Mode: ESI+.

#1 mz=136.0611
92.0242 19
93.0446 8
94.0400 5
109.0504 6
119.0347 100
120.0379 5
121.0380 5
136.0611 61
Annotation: Composition C5H6N5+; not identified further. Class: Imidazopyrimidines. It comes off at 0.4 min.
Peaks: 136.0611 precursor; 119.0347 C5H3N4+ (loss of NH3); 109.0504 C4H5N4+ (loss of HCN); 94.0400 C4H4N3+ (loss of CH2N2); 92.0242 C4H2N3+ (loss of CH4N2)

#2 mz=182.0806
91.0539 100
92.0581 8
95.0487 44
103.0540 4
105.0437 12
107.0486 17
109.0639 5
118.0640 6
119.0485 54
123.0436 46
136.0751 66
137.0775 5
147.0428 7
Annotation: [M+H]+, C9H11NO3, NC(Cc1ccc(O)cc1)C(=O)O, Tyrosine [level 2]. It comes off at 0.5 min.
Peaks: 147.0428 C9H7O2+ (loss of H2O + NH3); 136.0751 C8H10NO+ tyrosine immonium; 123.0436 C7H7O2+ (loss of C2H5NO); 119.0485 C8H7O+ (loss of CH5NO2); 118.0640 C8H8N+ (loss of CH2O2 + H2O); 109.0639 C7H9O+ (loss of C2H3NO2); 107.0486 C7H7O+ hydroxybenzyl; 103.0540 C8H7+ (loss of CH5NO3); 95.0487 C6H7O+ (loss of C3H5NO2); 91.0539 C7H7+ benzyl/tropylium

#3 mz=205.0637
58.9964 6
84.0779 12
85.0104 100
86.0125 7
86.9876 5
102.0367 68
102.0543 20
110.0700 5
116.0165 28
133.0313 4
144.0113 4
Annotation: Composition C7H13N2O3S+; not identified further. Class: Carboxylic acids and derivatives. It comes off at 0.6 min.
Peaks: 144.0113 C5H6NO2S+ (loss of C2H7NO); 133.0313 C5H9O2S+ (loss of C2H4N2O); 116.0165 C4H6NOS+ (loss of C3H7NO2); 102.0543 C4H8NO2+; 102.0367 C4H8NS+; 85.0104 C4H5S+

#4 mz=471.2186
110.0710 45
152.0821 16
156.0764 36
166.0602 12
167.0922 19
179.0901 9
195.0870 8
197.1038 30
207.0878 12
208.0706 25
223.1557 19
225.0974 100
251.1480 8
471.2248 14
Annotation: Ion C19H31N6O8+, likely [M+H]+ of C19H30N6O8; structure open. It comes off at 0.7 min.
Peaks: 225.0974 C9H13N4O3+; 223.1557 C13H21NO2+•; 208.0706 C9H10N3O3+; 197.1038 C10H15NO3+•; 195.0870 C8H11N4O2+; 179.0901 C7H15O5+; 167.0922 C7H11N4O+; 166.0602 C7H8N3O2+; 156.0764 C6H10N3O2+; 152.0821 C7H10N3O+; 110.0710 C5H8N3+

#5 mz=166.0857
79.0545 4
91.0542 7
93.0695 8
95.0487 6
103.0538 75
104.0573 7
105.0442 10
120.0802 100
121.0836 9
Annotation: Neutral formula C9H11NO2 ([M+H]+); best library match Phenylalanine, SMILES NC(Cc1ccccc1)C(=O)O. No standard was run, so an isomer is possible. (Carboxylic acids and derivatives). It comes off at 1.2 min.
Peaks: 103.0538 C8H7+ (loss of CH5NO2); 95.0487 C6H7O+ (loss of C3H5NO); 93.0695 C7H9+ (loss of C2H3NO2); 91.0542 C7H7+ benzyl/tropylium; 79.0545 C6H7+ (loss of C3H5NO2)

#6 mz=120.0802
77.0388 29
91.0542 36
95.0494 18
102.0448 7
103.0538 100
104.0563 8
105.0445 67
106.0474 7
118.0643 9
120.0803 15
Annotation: Composition C8H10N+; not identified further. Possibly formed in the source. It comes off at 1.2 min.
Peaks: 103.0538 C8H7+ (loss of NH3); 91.0542 C7H7+ (loss of CH3N); 77.0388 C6H5+ (loss of C2H5N)

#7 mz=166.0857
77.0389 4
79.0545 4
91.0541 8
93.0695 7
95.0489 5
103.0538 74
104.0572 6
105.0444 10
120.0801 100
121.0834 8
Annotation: [M+H]+, C9H11NO2, NC(Cc1ccccc1)C(=O)O, Phenylalanine [level 2]. It comes off at 1.2 min.
Peaks: 103.0538 C8H7+ (loss of CH5NO2); 95.0489 C6H7O+ (loss of C3H5NO); 93.0695 C7H9+ (loss of C2H3NO2); 91.0541 C7H7+ benzyl/tropylium; 79.0545 C6H7+ (loss of C3H5NO2)

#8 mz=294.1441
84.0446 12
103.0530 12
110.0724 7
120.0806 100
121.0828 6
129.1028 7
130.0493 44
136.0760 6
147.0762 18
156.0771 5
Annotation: [M+H]+ of Phe-Gln (C14H19N3O4); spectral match. NC(=O)CCC(NC(=O)C(N)Cc1ccccc1)C(=O)O. Belongs to Organic acids and derivatives / Carboxylic acids and derivatives. It comes off at 1.4 min.
Peaks: 147.0762 C5H11N2O3+; 136.0760 C8H10NO+; 130.0493 C5H8NO3+; 84.0446 C4H6NO+

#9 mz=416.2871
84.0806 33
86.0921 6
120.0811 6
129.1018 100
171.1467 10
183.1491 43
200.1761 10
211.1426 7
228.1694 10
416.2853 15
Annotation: Ion C19H38N5O5+, likely [M+H]+ of C19H37N5O5; structure open. Class: Carboxylic acids and derivatives. It comes off at 1.5 min.
Candidates for C19H37N5O5 [M+H]+, with the chance of each: 0.19 CC(NC(=O)C(NC(=O)C(NC(=O)C(N)CCCCN)C(C)C)C(C)C)C(=O)O (in silico); 0.81 other
Peaks: 416.2853 precursor; 228.1694 C11H22N3O2+; 211.1426 C11H19N2O2+; 183.1491 C10H19N2O+; 84.0806 C5H10N+

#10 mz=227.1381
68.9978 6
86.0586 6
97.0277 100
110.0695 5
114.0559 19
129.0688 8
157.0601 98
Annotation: Ion C11H19N2O3+, likely [M+H]+ of C11H18N2O3; structure open. Class: Azolidines. It comes off at 2.4 min.
Candidates for C11H18N2O3 [M+H]+, with the chance of each: 0.30 pentobarbital, CCCC(C)C1(CC)C(=O)NC(=O)NC1=O; 0.06 5-ethyl-5-pentan-3-yl-1,3-diazinane-2,4,6-trione, CCC(CC)C1(CC)C(=O)NC(=O)NC1=O; 0.06 Amobarbital, CCC1(CCC(C)C)C(=O)N=C(O)NC1=O; 0.05 5-ethyl-1-pentan-2-yl-1,3-diazinane-2,4,6-trione, CCCC(C)N1C(=O)NC(=O)C(CC)C1=O; 0.53 other
Peaks: 157.0601 C6H9N2O3+ (loss of C5H10); 129.0688 C10H9+ (loss of CH10N2O3); 97.0277 C5H5O2+

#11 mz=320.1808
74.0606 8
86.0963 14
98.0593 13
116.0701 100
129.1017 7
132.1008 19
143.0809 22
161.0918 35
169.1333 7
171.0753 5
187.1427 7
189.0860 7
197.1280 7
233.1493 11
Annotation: Ion C13H26N3O6+, likely [M+H]+ of C13H25N3O6; structure open. Class: Carboxylic acids and derivatives. It comes off at 3.1 min.
Candidates for C13H25N3O6 [M+H]+, with the chance of each: 0.11 Ser-Thr-Ile, CCC(C)C(NC(=O)C(NC(=O)C(N)CO)C(C)O)C(=O)O; 0.10 Ser-Thr-Leu, CC(C)CC(NC(=O)C(NC(=O)C(N)CO)C(C)O)C(=O)O; 0.79 other
Peaks: 233.1493 C10H21N2O4+ (loss of C3H5NO2); 197.1280 C10H17N2O2+; 189.0860 C7H13N2O4+; 187.1427 C9H19N2O2+; 171.0753 C7H11N2O3+; 169.1333 C9H17N2O+; 161.0918 C6H13N2O3+; 143.0809 C6H11N2O2+; 132.1008 C6H14NO2+; 116.0701 C5H10NO2+; 98.0593 C5H8NO+; 86.0963 C5H12N+; 74.0606 C3H8NO+

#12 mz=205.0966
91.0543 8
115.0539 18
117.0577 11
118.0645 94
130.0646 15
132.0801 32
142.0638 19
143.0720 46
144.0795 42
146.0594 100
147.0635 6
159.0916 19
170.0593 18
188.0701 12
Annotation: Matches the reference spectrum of Tryptophan. Formula C11H12N2O2, ion [M+H]+, structure NC(Cc1c[nH]c2ccccc12)C(=O)O. Class: Organoheterocyclic compounds > Indoles and derivatives. It comes off at 3.1 min.
Peaks: 188.0701 C11H10NO2+ (loss of NH3); 170.0593 C11H8NO+ (loss of H2O + NH3); 159.0916 C10H11N2+ tryptophan immonium; 146.0594 C9H8NO+ (loss of C2H5NO); 144.0795 C10H10N+ (loss of CH3NO2); 143.0720 C10H9N+•; 142.0638 C10H8N+ (loss of CH5NO2); 132.0801 C9H10N+ (loss of C2H3NO2); 130.0646 C9H8N+ indolylmethyl (quinolinium); 118.0645 C8H8N+ (loss of C3H5NO2); 117.0577 C8H7N+•; 115.0539 C9H7+ (loss of C2H6N2O2); 91.0543 C7H7+

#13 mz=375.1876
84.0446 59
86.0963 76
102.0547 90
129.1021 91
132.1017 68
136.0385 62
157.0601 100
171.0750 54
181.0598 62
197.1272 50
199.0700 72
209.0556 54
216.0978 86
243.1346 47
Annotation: Ion C15H27N4O7+, likely [M+H]+ of C15H26N4O7; structure open. It comes off at 3.2 min.
Candidates for C15H26N4O7 [M+H]+, with the chance of each: 0.13 Asn-Glu-Leu, CC(C)CC(NC(=O)C(CCC(=O)O)NC(=O)C(N)CC(N)=O)C(=O)O; 0.09 Asn-Glu-Ile, CCC(C)C(NC(=O)C(CCC(=O)O)NC(=O)C(N)CC(N)=O)C(=O)O; 0.78 other
Peaks: 243.1346 C14H17N3O+•; 216.0978 C8H14N3O4+; 199.0700 C8H11N2O4+; 197.1272 C10H17N2O2+; 181.0598 C8H9N2O3+; 171.0750 C7H11N2O3+; 157.0601 C6H9N2O3+; 136.0385 C7H6NO2+; 132.1017 C6H14NO2+; 102.0547 C4H8NO2+; 86.0963 C5H12N+; 84.0446 C4H6NO+

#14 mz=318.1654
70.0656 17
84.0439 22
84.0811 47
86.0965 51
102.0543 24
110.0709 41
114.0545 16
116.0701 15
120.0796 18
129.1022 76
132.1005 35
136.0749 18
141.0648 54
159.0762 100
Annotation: Ion C13H24N3O6+, likely [M+H]+ of C13H23N3O6; structure open. It comes off at 3.3 min.
Candidates for C13H23N3O6 [M+H]+, with the chance of each: 0.13 Asp-Ala-Ile, CCC(C)C(NC(=O)C(C)NC(=O)C(N)CC(=O)O)C(=O)O; 0.03 Asp-Ala-Leu, CC(C)CC(NC(=O)C(C)NC(=O)C(N)CC(=O)O)C(=O)O; 0.84 other
Peaks: 159.0762 C6H11N2O3+; 141.0648 C6H9N2O2+; 136.0749 C8H10NO+; 132.1005 C6H14NO2+; 116.0701 C5H10NO2+; 114.0545 C5H8NO2+; 110.0709 C5H8N3+; 102.0543 C4H8NO2+; 86.0965 C5H12N+; 84.0811 C5H10N+; 84.0439 C4H6NO+; 70.0656 C4H8N+

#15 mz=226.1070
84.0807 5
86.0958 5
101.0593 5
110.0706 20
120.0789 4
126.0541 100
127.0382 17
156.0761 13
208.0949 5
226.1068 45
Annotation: Ion C11H16NO4+, likely [M+H]+ of C11H15NO4; structure open. It comes off at 3.3 min.
Candidates for C11H15NO4 [M+H]+, with the chance of each: 0.22 5-(3-hydroxy-2-methyl-4-oxo-1-pyridinyl)pentanoic acid, Cc1c(O)c(=O)ccn1CCCCC(=O)O; 0.78 other
Peaks: 226.1068 precursor; 208.0949 C11H14NO3+ (loss of H2O); 127.0382 C6H7O3+ (loss of C5H9NO); 126.0541 C6H8NO2+; 101.0593 C5H9O2+; 86.0958 C5H12N+; 84.0807 C5H10N+

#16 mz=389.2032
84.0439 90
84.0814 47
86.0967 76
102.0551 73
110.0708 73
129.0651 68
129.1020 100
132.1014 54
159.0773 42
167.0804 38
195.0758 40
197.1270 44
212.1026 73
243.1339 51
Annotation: Ion C16H29N4O7+, likely [M+H]+ of C16H28N4O7; structure open. It comes off at 3.4 min.
Candidates for C16H28N4O7 [M+H]+, with the chance of each: 0.06 Gln-Glu-Ile, CCC(C)C(NC(=O)C(CCC(=O)O)NC(=O)C(N)CCC(N)=O)C(=O)O; 0.04 Glu-Gln-Ile, CCC(C)C(NC(=O)C(CCC(N)=O)NC(=O)C(N)CCC(=O)O)C(=O)O; 0.90 other
Peaks: 243.1339 C11H19N2O4+; 212.1026 C9H14N3O3+; 197.1270 C10H17N2O2+; 195.0758 C9H11N2O3+; 167.0804 C8H11N2O2+; 132.1014 C6H14NO2+; 129.0651 C5H9N2O2+; 110.0708 C5H8N3+; 102.0551 C4H8NO2+; 86.0967 C5H12N+; 84.0439 C4H6NO+

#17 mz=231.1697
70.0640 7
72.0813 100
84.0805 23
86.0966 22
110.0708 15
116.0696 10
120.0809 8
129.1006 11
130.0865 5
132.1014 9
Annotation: Ion C11H23N2O3+, likely [M+H]+ of C11H22N2O3; structure open. Class: Carboxylic acids and derivatives. It comes off at 3.4 min.
Peaks: 132.1014 C6H14NO2+ (loss of C5H9NO); 130.0865 C6H12NO2+; 116.0696 C5H10NO2+; 86.0966 C5H12N+; 84.0805 C5H10N+; 72.0813 C4H10N+; 70.0640 C4H8N+

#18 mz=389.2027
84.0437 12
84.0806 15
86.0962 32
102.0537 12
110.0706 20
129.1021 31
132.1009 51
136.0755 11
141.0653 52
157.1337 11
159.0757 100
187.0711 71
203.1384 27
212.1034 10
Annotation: Ion C16H29N4O7+, likely [M+H]+ of C16H28N4O7; structure open. It comes off at 3.5 min.
Peaks: 212.1034 C11H16O4+•; 203.1384 C9H19N2O3+; 187.0711 C7H11N2O4+; 159.0757 C6H11N2O3+; 157.1337 C8H17N2O+; 141.0653 C6H9N2O2+; 136.0755 C8H10NO+; 132.1009 C6H14NO2+; 110.0706 C5H8N3+; 102.0537 C4H8NO2+; 86.0962 C5H12N+; 84.0806 C5H10N+; 84.0437 C4H6NO+

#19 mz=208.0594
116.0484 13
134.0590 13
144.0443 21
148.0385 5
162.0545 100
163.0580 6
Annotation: Ion C10H10NO4+, likely [M+H]+ of C10H9NO4; structure open. Class: Indoles and derivatives. It comes off at 3.6 min.
Candidates for C10H9NO4 [M+H]+, with the chance of each: 0.14 2-(7-hydroxy-2-oxo-1,3-dihydroindol-3-yl)acetic acid, O=C(O)CC1C(=O)Nc2c(O)cccc21; 0.05 2-(6-hydroxy-2-oxo-1,3-dihydroindol-3-yl)acetic acid, O=C(O)CC1C(=O)Nc2cc(O)ccc21; 0.03 2-(5-hydroxy-2-oxo-1,3-dihydroindol-3-yl)acetic acid, O=C(O)CC1C(=O)Nc2ccc(O)cc21 (in silico); 0.78 other
Peaks: 162.0545 C9H8NO2+ (loss of CH2O2); 148.0385 C8H6NO2+ (loss of C2H4O2); 144.0443 C9H6NO+ (loss of CH2O2 + H2O); 134.0590 C8H8NO+ (loss of C2H2O3); 116.0484 C8H6N+ (loss of C2H4O4)

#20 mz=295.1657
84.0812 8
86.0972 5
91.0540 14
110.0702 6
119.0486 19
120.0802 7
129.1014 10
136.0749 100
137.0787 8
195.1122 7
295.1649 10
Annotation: H-Tyr-Leu-OH, CC(C)CC(NC(=O)C(N)Cc1ccc(O)cc1)C(=O)O or a close isomer (C15H22N2O4, [M+H]+). Class: Carboxylic acids and derivatives. It comes off at 3.6 min.
Candidates for C15H22N2O4 [M+H]+, with the chance of each: 0.39 H-Tyr-Leu-OH, CC(C)CC(NC(=O)C(N)Cc1ccc(O)cc1)C(=O)O; 0.09 H-Tyr-Ile-OH, CCC(C)C(NC(=O)C(N)Cc1ccc(O)cc1)C(=O)O; 0.52 other
Peaks: 295.1649 precursor; 195.1122 C10H15N2O2+; 136.0749 C8H10NO+; 119.0486 C8H7O+; 91.0540 C7H7+; 84.0812 C5H10N+

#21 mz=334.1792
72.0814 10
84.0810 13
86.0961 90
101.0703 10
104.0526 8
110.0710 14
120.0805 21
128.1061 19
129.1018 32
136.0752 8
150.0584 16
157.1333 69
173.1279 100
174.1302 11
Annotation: Ion C14H28N3O4S+, likely [M+H]+ of C14H27N3O4S; structure open. It comes off at 3.7 min.
Peaks: 173.1279 C8H17N2O2+; 157.1333 C8H17N2O+; 150.0584 C5H12NO2S+; 136.0752 C8H10NO+; 128.1061 C7H14NO+; 110.0710 C5H8N3+; 104.0526 C4H10NS+; 101.0703 C4H9N2O+; 86.0961 C5H12N+; 84.0810 C5H10N+; 72.0814 C4H10N+

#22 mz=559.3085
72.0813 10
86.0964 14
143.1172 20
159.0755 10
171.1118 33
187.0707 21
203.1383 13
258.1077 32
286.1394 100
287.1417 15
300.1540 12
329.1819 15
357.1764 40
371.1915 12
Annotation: Ion C24H43N6O9+, likely [M+H]+ of C24H42N6O9; structure open. Class: Carboxylic acids and derivatives. It comes off at 3.7 min.
Peaks: 371.1915 C16H27N4O6+; 357.1764 C15H25N4O6+; 300.1540 C13H22N3O5+; 286.1394 C12H20N3O5+; 258.1077 C10H16N3O5+; 203.1383 C9H19N2O3+; 187.0707 C7H11N2O4+; 171.1118 C8H15N2O2+; 159.0755 C6H11N2O3+; 143.1172 C7H15N2O+; 86.0964 C5H12N+; 72.0813 C4H10N+

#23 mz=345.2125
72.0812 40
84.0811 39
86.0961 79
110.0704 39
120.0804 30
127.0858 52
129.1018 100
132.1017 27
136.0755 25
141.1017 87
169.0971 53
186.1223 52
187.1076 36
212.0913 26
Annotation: Ion C15H29N4O5+, likely [M+H]+ of C15H28N4O5; structure open. It comes off at 3.7 min.
Peaks: 212.0913 C10H14NO4+; 187.1076 C8H15N2O3+; 186.1223 C8H16N3O2+; 169.0971 C8H13N2O2+; 141.1017 C7H13N2O+; 136.0755 C8H10NO+; 132.1017 C6H14NO2+; 127.0858 C6H11N2O+; 110.0704 C5H8N3+; 86.0961 C5H12N+; 84.0811 C5H10N+; 72.0812 C4H10N+

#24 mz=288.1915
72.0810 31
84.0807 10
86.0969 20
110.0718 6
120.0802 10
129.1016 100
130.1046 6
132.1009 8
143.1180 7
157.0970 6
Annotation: Ion C13H26N3O4+, likely [M+H]+ of C13H25N3O4; structure open. Class: Carboxylic acids and derivatives. It comes off at 3.7 min.
Candidates for C13H25N3O4 [M+H]+, with the chance of each: 0.32 Gly-Val-Leu, CC(C)CC(NC(=O)C(NC(=O)CN)C(C)C)C(=O)O; 0.07 Gly-Val-Ile, CCC(C)C(NC(=O)C(NC(=O)CN)C(C)C)C(=O)O; 0.61 other
Peaks: 157.0970 C7H13N2O2+; 143.1180 C7H15N2O+; 132.1009 C6H14NO2+; 86.0969 C5H12N+; 84.0807 C5H10N+; 72.0810 C4H10N+

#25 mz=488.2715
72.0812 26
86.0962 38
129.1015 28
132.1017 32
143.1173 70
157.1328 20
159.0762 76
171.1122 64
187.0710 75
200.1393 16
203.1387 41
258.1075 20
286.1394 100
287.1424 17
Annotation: Ion C21H38N5O8+, likely [M+H]+ of C21H37N5O8; structure open. It comes off at 3.7 min.
Candidates for C21H37N5O8 [M+H]+, with the chance of each: 0.08 CC(C)CC(NC(=O)C(C)NC(=O)C(CC(=O)O)NC(=O)C(C)NC(=O)C(N)C(C)C)C(=O)O (in silico); 0.03 CCC(C)C(NC(=O)C(C)NC(=O)C(CC(=O)O)NC(=O)C(C)NC(=O)C(N)C(C)C)C(=O)O (in silico); 0.89 other
Peaks: 286.1394 C12H20N3O5+; 258.1075 C10H16N3O5+; 203.1387 C9H19N2O3+; 200.1393 C9H18N3O2+; 187.0710 C7H11N2O4+; 171.1122 C8H15N2O2+; 159.0762 C6H11N2O3+; 157.1328 C8H17N2O+; 143.1173 C7H15N2O+; 132.1017 C6H14NO2+; 86.0962 C5H12N+; 72.0812 C4H10N+

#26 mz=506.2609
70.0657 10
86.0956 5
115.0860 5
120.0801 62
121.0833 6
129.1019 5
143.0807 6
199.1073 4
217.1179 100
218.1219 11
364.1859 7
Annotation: Ion C24H36N5O7+, likely [M+H]+ of C24H35N5O7; structure open. It comes off at 3.8 min.
Candidates for C24H35N5O7 [M+H]+, with the chance of each: 0.17 CC(N)C(=O)NC(C)C(=O)NC(Cc1ccccc1)C(=O)N1CCCC1C(=O)NC(C(=O)O)C(C)O (in silico); 0.83 other
Peaks: 364.1859 C18H26N3O5+; 217.1179 C9H17N2O4+; 199.1073 C9H15N2O3+; 143.0807 C6H11N2O2+; 115.0860 C5H11N2O+; 86.0956 C5H12N+; 70.0657 C4H8N+

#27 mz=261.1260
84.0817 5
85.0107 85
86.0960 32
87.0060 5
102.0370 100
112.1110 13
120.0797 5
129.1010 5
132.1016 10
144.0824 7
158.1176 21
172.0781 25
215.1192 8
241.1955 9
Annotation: Ion C11H21N2O3S+, likely [M+H]+ of C11H20N2O3S; structure open. Class: Carboxylic acids and derivatives. It comes off at 4.0 min.
Peaks: 215.1192 C10H19N2OS+ (loss of CH2O2); 172.0781 C8H14NOS+ (loss of C3H7NO2); 158.1176 C8H16NO2+; 132.1016 C6H14NO2+; 112.1110 C7H14N+; 102.0370 C4H8NS+; 86.0960 C5H12N+; 85.0107 C4H5S+

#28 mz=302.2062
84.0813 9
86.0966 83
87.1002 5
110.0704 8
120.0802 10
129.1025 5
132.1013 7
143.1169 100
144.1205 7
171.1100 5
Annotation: Ion C14H28N3O4+, likely [M+H]+ of C14H27N3O4; structure open. It comes off at 4.0 min.
Candidates for C14H27N3O4 [M+H]+, with the chance of each: 0.17 Gly-Ile-Ile, CCC(C)C(NC(=O)C(NC(=O)CN)C(C)CC)C(=O)O; 0.05 Gly-Leu-Ile, CCC(C)C(NC(=O)C(CC(C)C)NC(=O)CN)C(=O)O; 0.04 Gly-Ile-Leu, CCC(C)C(NC(=O)CN)C(=O)NC(CC(C)C)C(=O)O; 0.74 other
Peaks: 143.1169 C7H15N2O+; 132.1013 C6H14NO2+; 110.0704 C5H8N3+; 86.0966 C5H12N+; 84.0813 C5H10N+

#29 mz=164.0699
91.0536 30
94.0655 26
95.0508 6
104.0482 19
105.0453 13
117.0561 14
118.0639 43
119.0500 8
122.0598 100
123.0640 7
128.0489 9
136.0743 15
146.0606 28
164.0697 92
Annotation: Ion C9H10NO2+, likely [M+H]+ of C9H9NO2; structure open. It comes off at 4.0 min.
Candidates for C9H9NO2 [M+H]+, with the chance of each: 0.25 O=C1CCc2cccc(O)c2N1; 0.11 5-hydroxy-3,4-dihydro-2(1h)-quinolinone, O=C1CCc2c(O)cccc2N1; 0.06 O=C1CCc2cc(O)ccc2N1; 0.58 other
Peaks: 164.0697 precursor; 136.0743 C8H10NO+ (loss of CO); 128.0489 C9H6N+ (loss of 2 H2O); 122.0598 C7H8NO+ (loss of C2H2O); 118.0639 C8H8N+ (loss of CH2O2); 117.0561 C8H7N+•; 104.0482 C7H6N+ (loss of C2H4O2); 94.0655 C6H8N+ (loss of C3H2O2); 91.0536 C7H7+ (loss of C2H3NO2)

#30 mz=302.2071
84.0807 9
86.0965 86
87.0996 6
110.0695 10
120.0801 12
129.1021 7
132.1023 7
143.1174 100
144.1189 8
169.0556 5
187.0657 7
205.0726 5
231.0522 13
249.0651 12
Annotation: Ion C14H28N3O4+, likely [M+H]+ of C14H27N3O4; structure open. It comes off at 4.1 min.
Peaks: 143.1174 C7H15N2O+; 132.1023 C6H14NO2+; 86.0965 C5H12N+; 84.0807 C5H10N+

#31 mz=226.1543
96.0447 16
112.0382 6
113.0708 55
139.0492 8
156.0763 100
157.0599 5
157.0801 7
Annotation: Ion C11H20N3O2+, likely [M+H]+ of C11H19N3O2; structure open. Class: Diazines. It comes off at 4.1 min.
Candidates for C11H19N3O2 [M+H]+, with the chance of each: 0.38 CCCC(C)C1(CC)C(=N)NC(O)=NC1=O; 0.62 other
Peaks: 156.0763 C6H10N3O2+ (loss of C5H10); 139.0492 C6H7N2O2+ (loss of C5H13N); 113.0708 C5H9N2O+; 112.0382 C5H6NO2+; 96.0447 C5H6NO+

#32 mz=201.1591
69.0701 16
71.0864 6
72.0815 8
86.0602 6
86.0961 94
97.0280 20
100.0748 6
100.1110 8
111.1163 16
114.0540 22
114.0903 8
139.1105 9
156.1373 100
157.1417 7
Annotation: Composition C10H21N2O2+; not identified further. It comes off at 4.1 min.
Peaks: 156.1373 C9H18NO+ (loss of CH3NO); 139.1105 C9H15O+ (loss of CH6N2O); 114.0903 C6H12NO+ (loss of C4H9NO); 114.0540 C5H8NO2+ (loss of C5H13N); 111.1163 C8H15+ (loss of C2H6N2O2); 100.1110 C6H14N+; 100.0748 C5H10NO+; 97.0280 C5H5O2+; 86.0961 C5H12N+; 86.0602 C4H8NO+; 69.0701 C5H9+

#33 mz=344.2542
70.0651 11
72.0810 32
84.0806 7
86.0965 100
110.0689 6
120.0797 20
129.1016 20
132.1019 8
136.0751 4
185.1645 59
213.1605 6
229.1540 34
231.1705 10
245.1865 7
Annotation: Ion C17H34N3O4+, likely [M+H]+ of C17H33N3O4; structure open. It comes off at 4.1 min.
Peaks: 231.1705 C11H23N2O3+; 229.1540 C11H21N2O3+; 185.1645 C10H21N2O+; 136.0751 C8H10NO+; 132.1019 C6H14NO2+; 86.0965 C5H12N+; 84.0806 C5H10N+; 72.0810 C4H10N+; 70.0651 C4H8N+

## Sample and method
Source: Rattus norvegicus
MS platform: impact
Material: cecal content
Method: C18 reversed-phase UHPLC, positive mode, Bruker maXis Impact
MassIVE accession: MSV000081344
